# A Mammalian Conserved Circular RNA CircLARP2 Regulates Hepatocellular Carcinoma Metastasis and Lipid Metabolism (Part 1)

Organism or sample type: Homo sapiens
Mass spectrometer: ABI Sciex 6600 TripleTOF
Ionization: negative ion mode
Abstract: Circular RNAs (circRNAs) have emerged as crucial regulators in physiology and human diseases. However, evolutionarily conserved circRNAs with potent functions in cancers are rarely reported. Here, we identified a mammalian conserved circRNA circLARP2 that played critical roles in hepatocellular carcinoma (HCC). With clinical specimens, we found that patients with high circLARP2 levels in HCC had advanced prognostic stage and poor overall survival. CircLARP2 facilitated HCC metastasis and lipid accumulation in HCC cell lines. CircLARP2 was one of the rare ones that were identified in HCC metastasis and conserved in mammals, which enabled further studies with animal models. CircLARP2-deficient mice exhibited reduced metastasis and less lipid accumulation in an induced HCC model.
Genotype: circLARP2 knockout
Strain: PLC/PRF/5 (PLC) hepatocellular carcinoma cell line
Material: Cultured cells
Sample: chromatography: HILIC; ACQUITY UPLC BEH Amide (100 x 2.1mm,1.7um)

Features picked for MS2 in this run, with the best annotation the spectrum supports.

Scan(id=7240, charge="1-", rt_seconds=472, pepmass=196.9764, mz=np.array([71.0155, 78.9608, 79.9603, 80.9661, 82.9403]), intensity=np.array([118, 78, 78, 999, 39]), annotation=["C3H3O2-", "", "", "HO3S-", ""])
Call: Likely formula C4H6O7S ([M-H]-, ion C4H5O7S-). (p = 0.97).
Chance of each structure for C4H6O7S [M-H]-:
- Sulfosuccinic acid, O=C(O)CC(C(=O)O)S(=O)(=O)O: 0.47
- not listed: 0.53

Scan(id=7270, charge="1-", rt_seconds=474, pepmass=184.9861, mz=np.array([62.9663, 78.9595, 96.9696]), intensity=np.array([28, 999, 283]), annotation=["", "O3P-", "H2O4P- (loss of C3H4O3)"])
Call: Likely formula C3H7O7P ([M-H]-, ion C3H6O7P-). (p = 0.99).
Chance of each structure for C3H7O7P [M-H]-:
- 3-phosphoglyceric acid, O=C(O)C(O)COP(=O)(O)O: 0.30
- 2-phosphoglyceric acid, O=C(O)C(CO)OP(=O)(O)O: 0.25
- phosphono 2,3-dihydroxypropanoate, O=C(OP(=O)(O)O)C(O)CO: 0.07
- not listed: 0.38

Scan(id=7277, charge="1-", rt_seconds=474, pepmass=515.0091, mz=np.array([78.9620, 96.9668, 111.0141, 128.0320, 143.0435, 153.0611, 158.9313, 166.9700, 184.9853, 184.9949, 190.9494, 191.0193, 192.9956, 210.9986, 259.0213, 272.9626, 306.0722, 323.0294, 329.0170, 384.9795, 402.9986, 435.1139]), intensity=np.array([414, 518, 104, 104, 104, 104, 207, 104, 637, 104, 207, 104, 104, 104, 207, 207, 207, 999, 414, 311, 311, 900]), annotation=["", "", "", "", "", "", "", "", "", "", "", "", "", "", "", "", "C11H17NO7P-", "C9H12N2O9P-", "", "", "", ""])
Call: Composition C14H17N2O15P2-; not identified further. Another ion of the same compound would help confirm this. (p = 0.90)

Scan(id=7279, charge="1-", rt_seconds=474, pepmass=577.0119, mz=np.array([78.9608, 96.9737, 111.0230, 155.0020, 158.9242, 190.9766, 208.9869, 244.9239, 252.9759, 272.9580, 290.9607, 305.0112, 323.0243, 384.9850, 402.9901, 533.0170, 577.0092]), intensity=np.array([43, 21, 86, 26, 69, 34, 63, 46, 21, 81, 21, 87, 293, 501, 999, 149, 710]), annotation=["", "", "", "", "", "", "", "C3H3O9P2-", "", "", "", "", "", "", "", "C14H19N2O16P2- (loss of CO2)", "precursor"])
Call: Likely formula C15H20N2O18P2 ([M-H]-, ion C15H19N2O18P2-). Class: Pyrimidine nucleotides. (p = 0.99).
Chance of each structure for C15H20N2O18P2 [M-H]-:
- O=C(O)C1OC(OP(=O)(O)OP(=O)(O)OCC2OC(n3ccc(=O)[nH]c3=O)C(O)C2O)C(O)C(O)C1=O (in silico): 0.15
- not listed: 0.85

Scan(id=7289, charge="1-", rt_seconds=474, pepmass=533.0204, mz=np.array([78.9583, 96.9709, 111.0185, 148.9653, 158.9259, 176.9315, 190.9746, 200.9365, 208.9847, 210.9985, 272.9578, 280.0232, 288.9483, 290.9773, 305.0233, 322.0072, 323.0267, 328.0362, 384.9903, 402.9927, 426.0110, 533.0199]), intensity=np.array([224, 119, 166, 52, 423, 24, 40, 32, 443, 40, 143, 68, 40, 40, 124, 24, 999, 24, 395, 916, 24, 178]), annotation=["O3P-", "H2O4P-", "C4H3N2O2-", "", "", "", "", "", "C5H6O7P-", "", "", "", "", "", "", "", "", "", "", "", "", "precursor"])
Call: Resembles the [M-H]- spectrum of UDP-beta-L-rhamnose (CC1OC(OP(=O)(O)OP(=O)(O)OCC2OC(n3ccc(=O)[nH]c3=O)C(O)C2O)C(O)C(O)C1O, m/z 549.0528); the precursor differs by -CH4. Formula C14H20N2O16P2, [M-H]-. The scaffold is a hypothesis.

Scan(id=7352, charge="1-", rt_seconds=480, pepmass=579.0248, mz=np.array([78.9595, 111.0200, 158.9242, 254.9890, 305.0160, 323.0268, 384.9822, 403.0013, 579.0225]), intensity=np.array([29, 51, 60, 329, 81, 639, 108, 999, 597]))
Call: Composition C15H21N2O18P2-; not identified further. Class: Pyrimidine nucleotides. (p = 0.94)

Scan(id=7367, charge="1-", rt_seconds=482, pepmass=240.0523, mz=np.array([42.0009, 59.0184, 78.9558, 96.9654, 110.0244, 224.0217]), intensity=np.array([20, 20, 40, 20, 999, 20]), annotation=["", "", "", "", "C5H4NO2-", ""])
Call: Composition C10H10NO6-; not identified further. (p = 0.99)

Scan(id=7368, charge="1-", rt_seconds=482, pepmass=320.0613, mz=np.array([86.0230, 110.0244, 111.0096, 128.0367, 146.0454, 172.0630, 196.0606, 240.0488]), intensity=np.array([50, 999, 84, 141, 27, 66, 27, 24]), annotation=["C3H4NO2-", "C5H4NO2-", "C5H3O3-", "C5H6NO3-", "", "C7H10NO4-", "", ""])
Call: Likely formula C11H15NO10 ([M-H]-, ion C11H14NO10-). Class: Carboxylic acids and derivatives. (p = 1.00).
Chance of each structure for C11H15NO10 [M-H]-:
- O=C(O)CCC(NC(=O)CC(O)(CC(=O)O)C(=O)O)C(=O)O: 0.47
- O=C(O)CCC(NC(=O)C(O)(CC(=O)O)CC(=O)O)C(=O)O: 0.30
- not listed: 0.23

Scan(id=7375, charge="1-", rt_seconds=483, pepmass=302.0507, mz=np.array([110.0258, 111.0111, 128.0351, 146.0471, 152.0752, 196.0626]), intensity=np.array([999, 27, 86, 22, 22, 22]), annotation=["C5H4NO2-", "", "C5H6NO3-", "", "", ""])
Call: Likely formula C11H13NO9 ([M-H]-, ion C11H12NO9-). Class: Carboxylic acids and derivatives. (p = 0.96).
Chance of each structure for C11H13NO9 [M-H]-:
- O=C(O)CCC(C(=O)O)N1C(=O)CC(O)(CC(=O)O)C1=O: 0.12
- O=C(O)C=C(CC(=O)NC(CCC(=O)O)C(=O)O)C(=O)O (in silico): 0.11
- not listed: 0.77

Scan(id=7491, charge="1-", rt_seconds=489, pepmass=433.1219, mz=np.array([78.9544, 96.9708, 127.0495, 128.0397, 140.9904, 145.0586, 151.9832, 154.0150, 176.9351, 176.9464, 184.0765, 202.0852, 226.0366, 236.8957, 238.0845, 262.0555, 264.0679, 282.0582, 282.0771, 299.0912, 300.0762, 300.0933]), intensity=np.array([400, 999, 200, 599, 200, 400, 200, 400, 599, 599, 400, 200, 200, 200, 200, 200, 400, 200, 200, 200, 400, 200]), annotation=["", "H2O4P-", "C5H7N2O2-", "", "", "", "C2H2NO7-", "C6H4NO4-", "", "", "C12H10NO-", "", "C9H8NO6-", "", "C8H17NO5P-", "C9H12NO8-", "", "C5H17NO10P-", "", "", "", ""])
Call: Composition C13H26N2O12P-; not identified further. Another ion of the same compound would help confirm this. (p = 0.91)

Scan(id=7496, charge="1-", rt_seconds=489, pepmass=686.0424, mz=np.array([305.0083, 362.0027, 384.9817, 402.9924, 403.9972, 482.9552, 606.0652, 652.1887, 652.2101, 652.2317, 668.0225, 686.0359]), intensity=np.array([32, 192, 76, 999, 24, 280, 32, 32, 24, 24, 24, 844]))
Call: Likely formula C17H28N3O20P3 ([M-H]-, ion C17H27N3O20P3-). Class: Pyrimidine nucleotides. (p = 0.96).
Chance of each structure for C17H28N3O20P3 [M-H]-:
- CC(=O)NC1C(OP(=O)(O)OP(=O)(O)OCC2OC(n3ccc(=O)[nH]c3=O)C(O)C2O)OC(CO)C(O)C1OP(=O)(O)O: 0.16
- CC(=O)NC1C(OP(=O)(O)OP(=O)(O)OP(=O)(O)OCC2OC(n3ccc(=O)[nH]c3=O)C(O)C2O)OC(CO)C(O)C1O (in silico): 0.15
- CC(=O)NC1C(OP(=O)(O)OP(=O)(O)OCC2OC(n3ccc(=O)[nH]c3=O)C(O)C2O)OC(COP(=O)(O)O)C(O)C1O: 0.06
- not listed: 0.63

Scan(id=7608, charge="1-", rt_seconds=495, pepmass=380.0144, mz=np.array([62.9641, 78.9583, 96.9724, 112.0112, 158.9206, 175.0136, 176.9316, 178.9466, 180.9880, 223.0134, 282.0349, 300.0596]), intensity=np.array([66, 999, 477, 66, 199, 66, 133, 66, 133, 66, 691, 66]), annotation=["", "O3P-", "", "", "", "", "", "", "", "C3H13O7P2-", "", ""])
Call: Composition C8H16NO12P2-; not identified further. Class: Organooxygen compounds. (p = 0.98)

Scan(id=7698, charge="1-", rt_seconds=500, pepmass=338.9890, mz=np.array([78.9619, 96.9694, 138.9787, 150.9818, 158.9239, 176.9351, 241.0095]), intensity=np.array([441, 999, 57, 44, 113, 122, 213]), annotation=["", "H2O4P-", "C2H4O5P-", "", "", "", "C6H10O8P- (loss of H3PO4)"])
Call: Composition C6H13O12P2-; not identified further. Class: Organooxygen compounds. (p = 1.00)

Scan(id=7818, charge="1-", rt_seconds=523, pepmass=515.2947, mz=np.array([70.0289, 78.9532, 96.0102, 113.0261, 114.0187, 131.0479, 144.1158, 166.1030, 198.9118, 201.1236, 201.1415, 215.1517, 237.1228, 259.1385, 272.1619, 382.2433, 399.0192, 400.2664, 401.2763, 403.2519, 497.2768, 515.2912]), intensity=np.array([13, 13, 39, 13, 101, 39, 26, 39, 13, 13, 39, 64, 13, 13, 13, 124, 13, 408, 26, 13, 39, 999]), annotation=["", "", "C4H2NO2-", "", "C4H4NO3-", "", "", "", "", "", "C13H17N2-", "C9H19N4O2-", "", "", "", "", "", "C17H34N7O4-", "", "", "", "precursor"])
Call: Composition C21H39N8O7-; not identified further. (p = 0.97)

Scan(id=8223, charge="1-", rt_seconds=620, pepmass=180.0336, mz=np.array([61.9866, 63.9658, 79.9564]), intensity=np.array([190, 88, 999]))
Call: Composition C5H10NO4S-; not identified further. (p = 0.98)
